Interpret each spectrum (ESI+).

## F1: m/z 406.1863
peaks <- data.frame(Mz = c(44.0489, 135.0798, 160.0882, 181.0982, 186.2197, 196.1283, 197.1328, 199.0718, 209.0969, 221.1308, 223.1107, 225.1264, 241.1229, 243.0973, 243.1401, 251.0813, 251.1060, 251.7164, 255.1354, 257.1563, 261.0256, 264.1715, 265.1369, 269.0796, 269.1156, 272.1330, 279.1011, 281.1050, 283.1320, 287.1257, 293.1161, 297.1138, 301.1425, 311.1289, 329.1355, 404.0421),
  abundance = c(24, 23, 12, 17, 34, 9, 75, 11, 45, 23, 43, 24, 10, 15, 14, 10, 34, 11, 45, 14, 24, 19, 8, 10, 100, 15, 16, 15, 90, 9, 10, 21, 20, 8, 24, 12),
  assignment = c(NA, "C9H11O+", "C11H12O+•", NA, NA, NA, "C15H17+", NA, "C15H13O+", "C17H17+", "C16H15O+", "C16H17O+", "C16H17O2+", NA, NA, NA, NA, NA, "C17H19O2+", NA, "C12H7NO6+•", "C16H24O3+•", NA, NA, "C17H17O3+", NA, "C18H15O3+", NA, "C18H19O3+", "C17H19O4+", "C19H17O3+", NA, "C18H21O4+", "C19H19O4+", "C19H21O5+", NA))
Best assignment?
The ion is C21H28NO7+. Eluted at 143 s.

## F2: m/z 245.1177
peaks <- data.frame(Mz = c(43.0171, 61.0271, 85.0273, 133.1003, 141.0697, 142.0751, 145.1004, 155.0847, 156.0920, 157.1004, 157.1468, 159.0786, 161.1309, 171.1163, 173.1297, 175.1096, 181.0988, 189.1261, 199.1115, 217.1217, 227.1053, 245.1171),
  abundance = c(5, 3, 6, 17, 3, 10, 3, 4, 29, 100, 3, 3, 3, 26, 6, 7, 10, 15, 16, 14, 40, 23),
  assignment = c("C2H3O+", NA, "C4H5O2+", "C10H13+", NA, NA, NA, "C12H11+", "C12H12+•", "C12H13+", NA, NA, NA, "C13H15+", NA, NA, NA, "C13H17O+", "C14H15O+", "C14H17O2+", "C15H15O2+", "C15H17O3+ (precursor)"))
What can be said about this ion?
The ion is C15H17O3+. Eluted at 148 s.

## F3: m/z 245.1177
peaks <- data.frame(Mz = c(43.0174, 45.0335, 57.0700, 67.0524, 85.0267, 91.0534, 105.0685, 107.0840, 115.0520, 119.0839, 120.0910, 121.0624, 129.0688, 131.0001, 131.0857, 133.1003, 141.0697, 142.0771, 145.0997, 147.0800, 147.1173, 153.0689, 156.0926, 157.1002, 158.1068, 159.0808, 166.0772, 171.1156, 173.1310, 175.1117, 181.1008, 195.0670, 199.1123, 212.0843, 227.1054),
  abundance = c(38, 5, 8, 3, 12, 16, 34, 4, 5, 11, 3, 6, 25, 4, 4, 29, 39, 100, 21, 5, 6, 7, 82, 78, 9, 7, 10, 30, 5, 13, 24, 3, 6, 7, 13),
  assignment = c("C2H3O+", "C2H5O+", "C4H9+", NA, NA, "C7H7+", "C8H9+", NA, NA, NA, NA, NA, "C10H9+", NA, "C10H11+", "C10H13+", "C11H9+", "C11H10+•", "C11H13+", "C10H11O+", "C11H15+", "C12H9+", "C12H12+•", "C12H13+", NA, "C11H11O+", "C13H10+•", "C13H15+", "C13H17+", "C12H15O+", "C14H13+", NA, "C14H15O+", NA, "C15H15O2+"))
Annotation?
The ion is C15H17O3+. Eluted at 148 s.

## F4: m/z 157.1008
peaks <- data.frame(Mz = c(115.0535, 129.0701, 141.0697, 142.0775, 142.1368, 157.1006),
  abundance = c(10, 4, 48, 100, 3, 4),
  assignment = c("C9H7+", "C10H9+", "C11H9+", "C11H10+•", NA, "C12H13+ (precursor)"))
Which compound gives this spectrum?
The ion is C12H13+. Eluted at 149 s.

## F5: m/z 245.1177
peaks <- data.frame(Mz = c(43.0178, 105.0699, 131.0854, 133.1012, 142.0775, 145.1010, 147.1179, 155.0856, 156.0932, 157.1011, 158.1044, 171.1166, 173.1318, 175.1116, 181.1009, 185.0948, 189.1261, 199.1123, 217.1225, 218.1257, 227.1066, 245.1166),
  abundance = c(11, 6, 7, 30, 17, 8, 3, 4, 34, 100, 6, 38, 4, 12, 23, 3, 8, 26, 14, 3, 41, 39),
  assignment = c("C2H3O+", "C8H9+", "C10H11+", "C10H13+", "C11H10+•", "C11H13+", NA, "C12H11+", "C12H12+•", "C12H13+", NA, "C13H15+", NA, "C12H15O+", "C14H13+", NA, "C13H17O+", "C14H15O+", "C14H17O2+", NA, "C15H15O2+", "C15H17O3+ (precursor)"))
Identity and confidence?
The ion is C15H17O3+. Eluted at 150 s.

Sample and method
Organism or sample type: Thapsia garganica
Preparation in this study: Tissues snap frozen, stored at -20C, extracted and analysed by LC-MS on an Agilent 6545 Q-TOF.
Project: Thapsia Chemical Defense
Tags: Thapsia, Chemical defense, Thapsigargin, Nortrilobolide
